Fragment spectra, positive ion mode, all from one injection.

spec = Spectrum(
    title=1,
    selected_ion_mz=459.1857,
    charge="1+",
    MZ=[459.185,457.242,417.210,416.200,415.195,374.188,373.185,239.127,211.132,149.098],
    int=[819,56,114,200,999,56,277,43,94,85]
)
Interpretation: C19H32NaO11+; most likely C19H32O11 as [M+Na]+. No structure assigned. Estimated probability 0.91. Retention 3.6 min.
Peaks:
  149.098 C10H13O+
  211.132 C10H20NaO3+
  239.127 C11H20NaO4+
  373.185 C16H30NaO8+ (loss of C3H2O3)
  415.195 C18H32NaO9+ (loss of CO2)
  459.185 C19H32NaO11+ precursor

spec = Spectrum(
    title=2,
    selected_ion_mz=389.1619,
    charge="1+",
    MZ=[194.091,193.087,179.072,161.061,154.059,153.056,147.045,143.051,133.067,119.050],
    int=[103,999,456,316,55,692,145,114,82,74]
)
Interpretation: The ion is C21H25O7+. Estimated probability 1.00. Retention 4.0 min.
Peaks:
  119.050 C8H7O+
  133.067 C9H9O+
  143.051 C10H7O+
  147.045 C9H7O2+
  153.056 C8H9O3+
  161.061 C10H9O2+
  179.072 C10H11O3+
  193.087 C11H13O3+ (loss of C10H12O4)

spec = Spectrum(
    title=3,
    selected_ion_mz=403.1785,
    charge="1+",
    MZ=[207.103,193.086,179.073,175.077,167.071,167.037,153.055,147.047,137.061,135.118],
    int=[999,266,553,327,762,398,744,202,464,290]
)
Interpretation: The ion is C22H27O7+. Estimated probability 1.00. Retention 4.3 min.
Peaks:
  135.118 C10H15+
  153.055 C8H9O3+
  167.071 C9H11O3+
  175.077 C11H11O2+
  207.103 C12H15O3+ (loss of C10H12O4)

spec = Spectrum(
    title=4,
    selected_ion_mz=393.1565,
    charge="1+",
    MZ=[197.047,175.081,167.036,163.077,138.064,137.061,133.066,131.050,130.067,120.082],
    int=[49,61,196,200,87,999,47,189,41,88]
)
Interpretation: C20H25O8+; most likely C20H24O8 as [M+H]+. No structure assigned. Estimated probability 0.95. Retention 3.8 min.
Peaks:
  131.050 C9H7O+
  133.066 C9H9O+
  163.077 C10H11O2+
  167.036 C8H7O4+
  197.047 C9H9O5+ (loss of C11H16O3)

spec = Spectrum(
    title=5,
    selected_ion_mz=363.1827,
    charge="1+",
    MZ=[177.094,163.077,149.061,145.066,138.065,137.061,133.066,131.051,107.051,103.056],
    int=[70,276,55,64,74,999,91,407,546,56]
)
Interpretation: C20H27O6+; most likely C20H26O6 as [M+H]+. No structure assigned. Estimated probability 0.98. Retention 4.0 min.
Peaks:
  131.051 C9H7O+
  133.066 C9H9O+
  145.066 C10H9O+
  149.061 C9H9O2+
  163.077 C10H11O2+

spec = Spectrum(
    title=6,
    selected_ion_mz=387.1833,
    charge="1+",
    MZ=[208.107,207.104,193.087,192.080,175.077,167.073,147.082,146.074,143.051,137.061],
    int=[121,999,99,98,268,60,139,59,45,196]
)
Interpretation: The ion is C22H27O6+. Estimated probability 1.00. Retention 4.8 min.
Peaks:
  143.051 C10H7O+
  147.082 C10H11O+
  167.073 C9H11O3+
  175.077 C11H11O2+
  193.087 C11H13O3+ (loss of C11H14O3)
  207.104 C12H15O3+ (loss of C10H12O3)

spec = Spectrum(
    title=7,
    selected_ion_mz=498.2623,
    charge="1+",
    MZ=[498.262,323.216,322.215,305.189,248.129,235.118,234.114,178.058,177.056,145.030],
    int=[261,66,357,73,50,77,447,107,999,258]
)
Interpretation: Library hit: Di-feruloyl-spermidine; C27H35N3O6; [M+H]+; COc1cc(C=CC(=O)NCCCCNCCCNC(=O)C=Cc2ccc(O)c(OC)c2)ccc1O. Compound class: Phenols. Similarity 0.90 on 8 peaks. Retention 3.9 min.
Peaks:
  145.030 C9H5O2+
  177.056 C10H9O3+ feruloyl acylium
  234.114 C13H16NO3+
  305.189 C17H25N2O3+ (loss of C10H11NO3)
  322.215 C17H28N3O3+ (loss of C10H8O3)
  498.262 C27H36N3O6+ precursor

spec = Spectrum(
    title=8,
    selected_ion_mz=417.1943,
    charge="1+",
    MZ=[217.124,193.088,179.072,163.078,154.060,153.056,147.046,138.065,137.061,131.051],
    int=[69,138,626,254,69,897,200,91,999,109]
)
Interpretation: The ion is C23H29O7+. Class: Diarylheptanoids. Estimated probability 1.00. Retention 5.0 min.
Peaks:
  131.051 C9H7O+
  147.046 C9H7O2+
  153.056 C8H9O3+
  163.078 C10H11O2+
  179.072 C10H11O3+
  193.088 C11H13O3+
  217.124 C14H17O2+

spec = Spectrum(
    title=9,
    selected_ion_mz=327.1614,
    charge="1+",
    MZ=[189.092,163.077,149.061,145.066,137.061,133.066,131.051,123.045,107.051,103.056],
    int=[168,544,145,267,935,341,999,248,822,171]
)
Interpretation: The ion is C20H23O4+. Estimated probability 1.00. Retention 4.0 min.
Peaks:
  103.056 C8H7+
  107.051 C7H7O+
  123.045 C7H7O2+
  131.051 C9H7O+ (loss of C11H16O3)
  133.066 C9H9O+ (loss of C11H14O3)
  145.066 C10H9O+ (loss of C10H14O3)
  149.061 C9H9O2+ (loss of C11H14O2)
  163.077 C10H11O2+ (loss of C10H12O2)
  189.092 C12H13O2+ (loss of C8H10O2)

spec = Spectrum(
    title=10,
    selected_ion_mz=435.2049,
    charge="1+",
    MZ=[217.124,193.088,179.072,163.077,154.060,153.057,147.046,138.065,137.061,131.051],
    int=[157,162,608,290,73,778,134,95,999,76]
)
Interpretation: C23H31O8+; most likely C23H30O8 as [M+H]+. No structure assigned. Class: Diarylheptanoids. Estimated probability 0.99. Retention 5.0 min.
Peaks:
  131.051 C9H7O+
  147.046 C9H7O2+
  153.057 C8H9O3+
  163.077 C10H11O2+
  179.072 C10H11O3+
  193.088 C11H13O3+
  217.124 C14H17O2+

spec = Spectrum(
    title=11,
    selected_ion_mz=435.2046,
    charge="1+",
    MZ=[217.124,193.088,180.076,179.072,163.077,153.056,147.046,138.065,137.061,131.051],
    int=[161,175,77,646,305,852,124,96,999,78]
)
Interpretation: C23H31O8+; most likely C23H30O8 as [M+H]+. No structure assigned. Class: Diarylheptanoids. Estimated probability 0.99. Retention 5.0 min.
Peaks:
  131.051 C9H7O+
  147.046 C9H7O2+
  153.056 C8H9O3+
  163.077 C10H11O2+
  179.072 C10H11O3+
  193.088 C11H13O3+
  217.124 C14H17O2+

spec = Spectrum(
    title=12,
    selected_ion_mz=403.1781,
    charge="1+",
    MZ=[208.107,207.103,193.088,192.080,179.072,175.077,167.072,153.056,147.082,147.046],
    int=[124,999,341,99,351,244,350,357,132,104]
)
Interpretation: The ion is C22H27O7+. Estimated probability 1.00. Retention 4.4 min.
Peaks:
  147.046 C9H7O2+
  147.082 C10H11O+
  153.056 C8H9O3+
  167.072 C9H11O3+
  175.077 C11H11O2+
  179.072 C10H11O3+
  193.088 C11H13O3+
  207.103 C12H15O3+ (loss of C10H12O4)

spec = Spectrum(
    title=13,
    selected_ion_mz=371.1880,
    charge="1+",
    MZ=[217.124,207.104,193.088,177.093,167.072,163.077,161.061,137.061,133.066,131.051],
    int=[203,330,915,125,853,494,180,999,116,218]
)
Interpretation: The ion is C22H27O5+. Possibly formed in the source. Estimated probability 1.00. Retention 4.6 min.
Peaks:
  131.051 C9H7O+
  133.066 C9H9O+
  161.061 C10H9O2+
  163.077 C10H11O2+
  167.072 C9H11O3+
  177.093 C11H13O2+ (loss of C11H14O3)
  193.088 C11H13O3+ (loss of C11H14O2)
  207.104 C12H15O3+ (loss of C10H12O2)
  217.124 C14H17O2+ (loss of C8H10O3)

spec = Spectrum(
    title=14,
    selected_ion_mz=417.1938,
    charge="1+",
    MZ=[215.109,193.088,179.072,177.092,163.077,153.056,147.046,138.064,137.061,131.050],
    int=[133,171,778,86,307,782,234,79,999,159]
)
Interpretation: The ion is C23H29O7+. Class: Diarylheptanoids. Estimated probability 1.00. Retention 4.9 min.
Peaks:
  131.050 C9H7O+
  147.046 C9H7O2+
  153.056 C8H9O3+
  163.077 C10H11O2+
  177.092 C11H13O2+
  179.072 C10H11O3+
  193.088 C11H13O3+
  215.109 C14H15O2+

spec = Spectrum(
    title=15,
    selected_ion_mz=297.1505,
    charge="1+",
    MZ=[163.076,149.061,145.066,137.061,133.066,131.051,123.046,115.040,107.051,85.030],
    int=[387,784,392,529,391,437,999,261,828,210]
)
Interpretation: The ion is C19H21O3+. Estimated probability 1.00. Retention 4.2 min.
Peaks:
  85.030 C4H5O2+
  107.051 C7H7O+ (loss of C12H14O2)
  115.040 C5H7O3+ (loss of C14H14)
  123.046 C7H7O2+ (loss of C12H14O)
  131.051 C9H7O+ (loss of C10H14O2)
  133.066 C9H9O+ (loss of C10H12O2)
  145.066 C10H9O+ (loss of C9H12O2)
  149.061 C9H9O2+ (loss of C10H12O)
  163.076 C10H11O2+ (loss of C9H10O)

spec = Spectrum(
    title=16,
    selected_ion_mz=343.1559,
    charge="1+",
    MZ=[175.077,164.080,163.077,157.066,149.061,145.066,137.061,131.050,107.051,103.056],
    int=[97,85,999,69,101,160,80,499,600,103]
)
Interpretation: Tentative composition C20H23O5+. Estimated probability 0.57. Retention 3.8 min.
Peaks:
  107.051 C7H7O+
  131.050 C9H7O+
  145.066 C10H9O+ (loss of C10H14O4)
  149.061 C9H9O2+ (loss of C11H14O3)
  157.066 C11H9O+ (loss of C9H14O4)
  163.077 C10H11O2+ (loss of C10H12O3)
  175.077 C11H11O2+ (loss of C9H12O3)

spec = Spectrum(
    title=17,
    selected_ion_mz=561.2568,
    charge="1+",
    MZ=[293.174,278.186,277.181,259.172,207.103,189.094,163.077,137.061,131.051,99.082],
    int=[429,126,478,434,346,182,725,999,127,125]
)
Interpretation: Level 4: C33H34F2N2O4 | [M+H]+. Retention 4.1 min.
Peaks:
  99.082 C6H11O+
  131.051 C6H8FO2+
  163.077 C10H11O2+
  189.094 C9H14FO3+
  277.181 C17H25O3+
  293.174 C18H23F2O+

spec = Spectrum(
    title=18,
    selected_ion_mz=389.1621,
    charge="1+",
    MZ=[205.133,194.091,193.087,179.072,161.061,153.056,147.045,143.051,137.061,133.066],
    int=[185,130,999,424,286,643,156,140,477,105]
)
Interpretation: The ion is C21H25O7+. Class: Diarylheptanoids. Estimated probability 1.00. Retention 4.1 min.
Peaks:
  133.066 C9H9O+
  143.051 C10H7O+
  147.045 C9H7O2+
  153.056 C8H9O3+
  161.061 C10H9O2+
  179.072 C10H11O3+
  193.087 C11H13O3+ (loss of C10H12O4)

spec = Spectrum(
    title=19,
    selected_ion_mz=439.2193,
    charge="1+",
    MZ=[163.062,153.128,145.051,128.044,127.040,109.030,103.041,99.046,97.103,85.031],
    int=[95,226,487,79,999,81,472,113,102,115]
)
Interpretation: C19H35O11+; most likely C19H34O11 as [M+H]+. No structure assigned. Estimated probability 0.92. Retention 3.5 min.
Peaks:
  97.103 C7H13+
  103.041 C4H7O3+
  109.030 C6H5O2+
  127.040 C6H7O3+
  145.051 C6H9O4+
  153.128 C10H17O+
  163.062 C6H11O5+

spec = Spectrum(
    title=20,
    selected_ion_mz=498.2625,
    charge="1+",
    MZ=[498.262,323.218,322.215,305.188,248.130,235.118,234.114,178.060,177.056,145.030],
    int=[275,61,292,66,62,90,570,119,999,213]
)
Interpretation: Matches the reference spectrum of Di-feruloyl-spermidine. Formula C27H35N3O6, ion [M+H]+, structure COc1cc(C=CC(=O)NCCCCNCCCNC(=O)C=Cc2ccc(O)c(OC)c2)ccc1O. Class: Benzenoids > Phenols. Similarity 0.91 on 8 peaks. Retention 4.0 min.
Peaks:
  145.030 C9H5O2+
  177.056 C10H9O3+ feruloyl acylium
  234.114 C13H16NO3+
  305.188 C17H25N2O3+ (loss of C10H11NO3)
  322.215 C17H28N3O3+ (loss of C10H8O3)
  498.262 C27H36N3O6+ precursor

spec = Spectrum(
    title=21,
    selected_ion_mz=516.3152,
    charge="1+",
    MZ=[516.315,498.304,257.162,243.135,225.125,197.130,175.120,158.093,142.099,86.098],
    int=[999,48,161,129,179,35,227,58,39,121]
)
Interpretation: C22H42N7O7+; most likely C22H41N7O7 as [M+H]+. No structure assigned. Estimated probability 0.95. Retention 3.0 min.
Peaks:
  142.099 C6H12N3O+
  158.093 C6H12N3O2+
  175.120 C6H15N4O2+
  197.130 C10H17N2O2+
  225.125 C11H17N2O3+
  243.135 C11H19N2O4+
  257.162 C11H21N4O3+
  516.315 C22H42N7O7+ precursor

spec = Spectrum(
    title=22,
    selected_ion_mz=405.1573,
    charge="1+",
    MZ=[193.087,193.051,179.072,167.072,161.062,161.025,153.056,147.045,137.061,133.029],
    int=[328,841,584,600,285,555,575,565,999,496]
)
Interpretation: C21H25O8+; most likely C21H24O8 as [M+H]+. No structure assigned. Estimated probability 0.95. Retention 4.2 min.
Peaks:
  133.029 C8H5O2+
  147.045 C9H7O2+
  153.056 C8H9O3+
  161.025 C9H5O3+
  167.072 C9H11O3+
  179.072 C10H11O3+
  193.051 C10H9O4+
  193.087 C11H13O3+

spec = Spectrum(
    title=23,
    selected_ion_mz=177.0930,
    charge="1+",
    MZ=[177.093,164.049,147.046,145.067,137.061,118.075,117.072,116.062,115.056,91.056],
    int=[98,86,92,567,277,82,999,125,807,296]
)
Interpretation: The ion is C11H13O2+. Estimated probability 0.91. Retention 4.8 min.
Peaks:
  117.072 C9H9+ (loss of C2H4O2)
  145.067 C10H9O+ (loss of CH4O)
  147.046 C9H7O2+ (loss of C2H6)
  177.093 C11H13O2+ precursor

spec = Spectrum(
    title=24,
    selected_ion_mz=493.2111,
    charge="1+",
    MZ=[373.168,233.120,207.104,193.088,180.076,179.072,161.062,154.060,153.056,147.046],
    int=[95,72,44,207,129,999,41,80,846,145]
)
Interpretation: C25H33O10+; most likely C25H32O10 as [M+H]+. No structure assigned. Class: Diarylheptanoids. Estimated probability 1.00. Retention 5.2 min.
Peaks:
  147.046 C9H7O2+
  153.056 C8H9O3+
  161.062 C10H9O2+
  179.072 C10H11O3+
  193.088 C11H13O3+
  207.104 C12H15O3+
  233.120 C14H17O3+
  373.168 C21H25O6+ (loss of C4H8O4)
Structure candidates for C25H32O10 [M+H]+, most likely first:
  11% COc1cc(CCC(CC(CCc2cc(O)c(O)c(OC)c2)OC(C)=O)OC(C)=O)cc(O)c1O (in silico)
  5% COc1cc(CCC(CC(CCc2ccc(O)c(OC)c2O)OC(C)=O)OC(C)=O)cc(O)c1O
  84% not listed

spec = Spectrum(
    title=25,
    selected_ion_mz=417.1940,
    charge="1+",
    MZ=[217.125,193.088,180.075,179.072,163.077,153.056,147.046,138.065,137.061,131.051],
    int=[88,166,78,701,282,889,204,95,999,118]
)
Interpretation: The ion is C23H29O7+. Estimated probability 1.00. Retention 5.0 min.
Peaks:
  147.046 C9H7O2+
  153.056 C8H9O3+
  163.077 C10H11O2+
  179.072 C10H11O3+
  193.088 C11H13O3+
  217.125 C14H17O2+

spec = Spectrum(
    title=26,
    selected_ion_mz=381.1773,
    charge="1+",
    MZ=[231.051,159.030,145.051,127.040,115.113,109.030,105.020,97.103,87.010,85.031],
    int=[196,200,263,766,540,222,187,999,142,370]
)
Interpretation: C16H29O10+; most likely C16H28O10 as [M+H]+. No structure assigned. Class: Fatty Acyls. Estimated probability 0.97. Retention 3.4 min.
Peaks:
  97.103 C7H13+
  109.030 C6H5O2+
  115.113 C7H15O+
  127.040 C6H7O3+
  145.051 C6H9O4+
  159.030 C6H7O5+

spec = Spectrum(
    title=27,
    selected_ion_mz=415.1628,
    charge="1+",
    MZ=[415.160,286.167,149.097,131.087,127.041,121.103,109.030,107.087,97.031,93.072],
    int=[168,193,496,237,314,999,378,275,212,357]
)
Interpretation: The ion is C19H27O10+. Estimated probability 0.99. Retention 4.0 min.
Peaks:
  107.087 C8H11+
  109.030 C6H5O2+
  121.103 C9H13+
  127.041 C6H7O3+
  131.087 C10H11+
  149.097 C10H13O+
  415.160 C19H27O10+ precursor

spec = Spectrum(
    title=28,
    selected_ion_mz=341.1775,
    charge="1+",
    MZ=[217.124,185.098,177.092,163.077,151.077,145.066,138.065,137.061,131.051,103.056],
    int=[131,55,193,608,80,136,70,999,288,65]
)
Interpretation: The ion is C21H25O4+. Estimated probability 1.00. Retention 4.6 min.
Peaks:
  131.051 C9H7O+
  145.066 C10H9O+ (loss of C11H16O3)
  151.077 C9H11O2+ (loss of C12H14O2)
  163.077 C10H11O2+ (loss of C11H14O2)
  177.092 C11H13O2+ (loss of C10H12O2)
  185.098 C13H13O+ (loss of C8H12O3)
  217.124 C14H17O2+ (loss of C7H8O2)

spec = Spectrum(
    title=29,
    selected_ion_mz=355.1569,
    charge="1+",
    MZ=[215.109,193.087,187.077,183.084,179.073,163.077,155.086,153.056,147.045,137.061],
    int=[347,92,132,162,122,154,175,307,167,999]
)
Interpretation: The ion is C21H23O5+. Estimated probability 0.99. Retention 4.4 min.
Peaks:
  147.045 C9H7O2+
  153.056 C8H9O3+
  163.077 C10H11O2+ (loss of C11H12O3)
  187.077 C12H11O2+ (loss of C9H12O3)
  193.087 C11H13O3+ (loss of C10H10O2)
  215.109 C14H15O2+ (loss of C7H8O3)

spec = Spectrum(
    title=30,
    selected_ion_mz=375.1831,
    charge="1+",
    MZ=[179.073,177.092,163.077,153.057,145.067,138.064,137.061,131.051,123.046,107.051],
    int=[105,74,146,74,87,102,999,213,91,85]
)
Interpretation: Tentative: Hexahydrocurcumin (C21H26O6, [M+H]+), COc1cc(CCC(=O)CC(O)CCc2ccc(O)c(OC)c2)ccc1O, or a close isomer. Compound class: Diarylheptanoids. Retention 4.9 min.
Peaks:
  131.051 C9H7O+
  163.077 C10H11O2+
  177.092 C11H13O2+ (loss of C10H14O4)

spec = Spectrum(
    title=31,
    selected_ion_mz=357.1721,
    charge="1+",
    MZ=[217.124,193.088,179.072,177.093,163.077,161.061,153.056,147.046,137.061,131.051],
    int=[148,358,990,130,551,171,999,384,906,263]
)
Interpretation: The ion is C21H25O5+. Estimated probability 1.00. Retention 4.3 min.
Peaks:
  131.051 C9H7O+
  147.046 C9H7O2+
  153.056 C8H9O3+
  161.061 C10H9O2+ (loss of C11H16O3)
  163.077 C10H11O2+ (loss of C11H14O3)
  177.093 C11H13O2+ (loss of C10H12O3)
  179.072 C10H11O3+ (loss of C11H14O2)
  193.088 C11H13O3+ (loss of C10H12O2)
  217.124 C14H17O2+ (loss of C7H8O3)

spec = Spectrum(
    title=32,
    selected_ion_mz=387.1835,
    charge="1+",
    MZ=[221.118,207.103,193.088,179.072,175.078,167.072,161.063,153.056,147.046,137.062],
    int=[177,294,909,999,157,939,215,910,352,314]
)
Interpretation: The ion is C22H27O6+. Estimated probability 0.99. Retention 4.9 min.
Peaks:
  153.056 C8H9O3+
  167.072 C9H11O3+
  179.072 C10H11O3+
  193.088 C11H13O3+ (loss of C11H14O3)
  207.103 C12H15O3+ (loss of C10H12O3)
  221.118 C13H17O3+ (loss of C9H10O3)

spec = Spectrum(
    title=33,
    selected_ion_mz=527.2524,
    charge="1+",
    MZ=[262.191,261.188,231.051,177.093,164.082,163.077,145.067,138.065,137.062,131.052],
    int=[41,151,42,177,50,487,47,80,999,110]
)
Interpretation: The ion is C26H39O11+. Estimated probability 0.96. Retention 5.1 min.
Peaks:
  145.067 C10H9O+
  163.077 C10H11O2+
  177.093 C11H13O2+
  231.051 C9H11O7+
  261.188 C17H25O2+

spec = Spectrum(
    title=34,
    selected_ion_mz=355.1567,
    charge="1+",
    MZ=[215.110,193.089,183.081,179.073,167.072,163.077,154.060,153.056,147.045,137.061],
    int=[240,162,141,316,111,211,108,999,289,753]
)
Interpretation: The ion is C21H23O5+. Estimated probability 0.99. Retention 4.4 min.
Peaks:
  147.045 C9H7O2+
  153.056 C8H9O3+
  163.077 C10H11O2+ (loss of C11H12O3)
  167.072 C9H11O3+ (loss of C12H12O2)
  179.073 C10H11O3+ (loss of C11H12O2)
  193.089 C11H13O3+ (loss of C10H10O2)
  215.110 C14H15O2+ (loss of C7H8O3)

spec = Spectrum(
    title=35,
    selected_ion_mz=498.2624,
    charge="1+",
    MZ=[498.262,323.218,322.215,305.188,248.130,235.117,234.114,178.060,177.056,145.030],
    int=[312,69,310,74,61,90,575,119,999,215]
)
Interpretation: C27H35N3O6, seen as [M+H]+. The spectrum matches Di-feruloyl-spermidine, COc1cc(C=CC(=O)NCCCCNCCCNC(=O)C=Cc2ccc(O)c(OC)c2)ccc1O (MSI level 2). (Benzenoids > Phenols). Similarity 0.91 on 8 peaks. Retention 4.0 min.
Peaks:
  145.030 C9H5O2+
  177.056 C10H9O3+ feruloyl acylium
  234.114 C13H16NO3+
  305.188 C17H25N2O3+ (loss of C10H11NO3)
  322.215 C17H28N3O3+ (loss of C10H8O3)
  498.262 C27H36N3O6+ precursor

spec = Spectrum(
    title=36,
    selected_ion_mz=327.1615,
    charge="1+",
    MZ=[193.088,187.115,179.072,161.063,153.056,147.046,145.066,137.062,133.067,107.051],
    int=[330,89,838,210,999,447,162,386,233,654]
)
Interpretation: The ion is C20H23O4+. Estimated probability 1.00. Retention 4.2 min.
Peaks:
  107.051 C7H7O+
  145.066 C10H9O+ (loss of C10H14O3)
  147.046 C9H7O2+ (loss of C11H16O2)
  153.056 C8H9O3+ (loss of C12H14O)
  179.072 C10H11O3+ (loss of C10H12O)
  193.088 C11H13O3+ (loss of C9H10O)

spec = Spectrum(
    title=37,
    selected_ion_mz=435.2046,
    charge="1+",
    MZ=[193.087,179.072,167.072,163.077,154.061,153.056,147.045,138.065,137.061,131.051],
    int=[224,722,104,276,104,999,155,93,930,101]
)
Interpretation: C23H31O8+; most likely C23H30O8 as [M+H]+. No structure assigned. Class: Diarylheptanoids. Estimated probability 0.99. Retention 4.9 min.
Peaks:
  131.051 C9H7O+
  147.045 C9H7O2+
  153.056 C8H9O3+
  163.077 C10H11O2+
  167.072 C9H11O3+
  179.072 C10H11O3+
  193.087 C11H13O3+

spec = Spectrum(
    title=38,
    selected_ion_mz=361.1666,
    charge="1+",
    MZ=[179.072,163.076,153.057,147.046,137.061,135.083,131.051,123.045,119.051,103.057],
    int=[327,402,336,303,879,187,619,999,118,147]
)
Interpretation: Tentative composition C20H25O6+. Estimated probability 0.81. Retention 3.8 min.
Peaks:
  119.051 C8H7O+
  123.045 C7H7O2+
  131.051 C9H7O+
  147.046 C9H7O2+
  153.057 C8H9O3+
  163.076 C10H11O2+ (loss of C10H14O4)
  179.072 C10H11O3+ (loss of C10H14O3)

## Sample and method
Source given for the study: food metagenome
Instrument: maXis
Study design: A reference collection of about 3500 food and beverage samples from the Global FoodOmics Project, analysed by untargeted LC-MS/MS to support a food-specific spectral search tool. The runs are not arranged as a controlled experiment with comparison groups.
Material: food and beverage
Extract: ethanol
Method: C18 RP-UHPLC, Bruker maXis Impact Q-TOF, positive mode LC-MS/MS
Dataset: Global Foodomics dataset 3500
Keywords: food
Repository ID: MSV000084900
